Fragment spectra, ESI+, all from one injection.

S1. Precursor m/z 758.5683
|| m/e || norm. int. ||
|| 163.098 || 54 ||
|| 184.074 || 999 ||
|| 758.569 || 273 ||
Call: PC 34:2, C42H80NO8P, [M+H]+; phosphatidylcholine by its class-specific fragments. Retention 12.6 min.

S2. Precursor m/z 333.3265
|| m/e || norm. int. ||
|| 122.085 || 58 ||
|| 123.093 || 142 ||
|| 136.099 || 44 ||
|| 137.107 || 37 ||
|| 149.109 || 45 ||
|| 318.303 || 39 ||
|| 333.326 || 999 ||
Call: Composition C22H41N2+; not identified further. Estimated probability 0.99. Retention 12.4 min.
Structure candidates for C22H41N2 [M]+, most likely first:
0.30 N,N-dimethyl-1-pentadecylpyridin-1-ium-4-amine, CCCCCCCCCCCCCCC[n+]1ccc(N(C)C)cc1
0.70 something else

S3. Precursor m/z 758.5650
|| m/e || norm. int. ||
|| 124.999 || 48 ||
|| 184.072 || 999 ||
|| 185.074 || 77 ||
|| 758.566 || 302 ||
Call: [M+H]+ of PC 34:2, C42H80NO8P. Estimated probability 0.97. Retention 13.1 min.

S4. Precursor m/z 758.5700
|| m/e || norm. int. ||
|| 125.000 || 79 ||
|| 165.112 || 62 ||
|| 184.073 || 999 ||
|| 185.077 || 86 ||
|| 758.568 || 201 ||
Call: Level 3: PC 34:2 | C42H80NO8P | [M+H]+. Retention 12.6 min.

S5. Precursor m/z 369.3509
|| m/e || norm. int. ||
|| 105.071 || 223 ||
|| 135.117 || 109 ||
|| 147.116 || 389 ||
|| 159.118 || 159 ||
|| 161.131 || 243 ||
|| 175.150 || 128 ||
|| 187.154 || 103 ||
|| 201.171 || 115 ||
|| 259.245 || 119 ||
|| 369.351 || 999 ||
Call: Composition C27H45+; not identified further. Estimated probability 0.97. Retention 13.1 min.

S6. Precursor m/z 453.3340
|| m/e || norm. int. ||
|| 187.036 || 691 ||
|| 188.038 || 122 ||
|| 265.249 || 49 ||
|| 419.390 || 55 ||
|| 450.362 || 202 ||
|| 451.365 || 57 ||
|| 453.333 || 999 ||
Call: Composition C28H46NaO3+; not identified further. Another ion of the same compound would help confirm this. Estimated probability 0.94. Retention 12.4 min.

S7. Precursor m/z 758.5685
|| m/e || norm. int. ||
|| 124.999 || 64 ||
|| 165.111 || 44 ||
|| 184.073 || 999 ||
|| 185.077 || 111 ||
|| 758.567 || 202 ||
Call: phosphatidylcholine; PC 34:2; C42H80NO8P; [M+H]+. Retention 13.0 min.

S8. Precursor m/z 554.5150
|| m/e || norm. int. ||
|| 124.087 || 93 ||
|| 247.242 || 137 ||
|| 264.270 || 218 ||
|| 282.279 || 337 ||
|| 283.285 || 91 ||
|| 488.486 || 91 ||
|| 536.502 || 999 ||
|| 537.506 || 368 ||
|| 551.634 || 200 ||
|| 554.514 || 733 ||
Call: Likely formula C34H67NO4 ([M+H]+, ion C34H68NO4+). Estimated probability 0.96. Retention 12.7 min.

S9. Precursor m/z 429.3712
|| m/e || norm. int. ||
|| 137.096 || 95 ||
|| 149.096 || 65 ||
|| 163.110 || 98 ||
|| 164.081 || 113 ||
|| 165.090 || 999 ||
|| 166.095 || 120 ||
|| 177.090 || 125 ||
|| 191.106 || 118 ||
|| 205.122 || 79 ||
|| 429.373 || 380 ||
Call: Composition C29H49O2+; not identified further. Estimated probability 0.98. Retention 13.1 min.
Structure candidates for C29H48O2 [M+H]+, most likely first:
0.26 Cc1c(C)c2c(c(C)c1O)CCC(C)(C=CCC(C)CCCC(C)CCCC(C)C)O2
0.74 something else

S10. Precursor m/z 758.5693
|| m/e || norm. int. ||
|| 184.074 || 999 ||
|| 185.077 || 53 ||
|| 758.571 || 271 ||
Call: Level 3: PC 34:2 | C42H80NO8P | [M+H]+. Retention 13.6 min.

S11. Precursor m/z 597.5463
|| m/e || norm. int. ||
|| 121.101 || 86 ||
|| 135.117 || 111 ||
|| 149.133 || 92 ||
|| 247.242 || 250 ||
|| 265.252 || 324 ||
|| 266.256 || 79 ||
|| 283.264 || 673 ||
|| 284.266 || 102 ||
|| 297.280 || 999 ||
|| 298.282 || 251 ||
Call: Likely formula C37H72O5 ([M+H]+, ion C37H73O5+). Class: Fatty Acyls. Estimated probability 0.92. Retention 12.6 min.
Structure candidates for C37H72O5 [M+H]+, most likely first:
0.10 (18-methoxy-18-oxooctadecan-7-yl) 12-hydroxyoctadecanoate, CCCCCCC(O)CCCCCCCCCCC(=O)OC(CCCCCC)CCCCCCCCCCC(=O)OC
0.03 CCCCCCCCC(CCCCCCCCC(=O)OC)OC(=O)CCCCCCCCCCC(O)CCCCCC (in silico)
0.87 something else

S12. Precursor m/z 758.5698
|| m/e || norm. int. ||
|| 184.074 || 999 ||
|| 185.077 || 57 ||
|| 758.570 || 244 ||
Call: PC 34:2, C42H80NO8P, [M+H]+; phosphatidylcholine by its class-specific fragments. Retention 13.6 min.

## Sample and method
Organism or sample type: Homo sapiens
MS platform: maXis
Study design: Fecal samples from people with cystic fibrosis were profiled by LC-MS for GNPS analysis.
Clinical group: cystic fibrosis
Material: feces
Dataset: CF Fecal study
Tags: cystic fibrosis, fecal
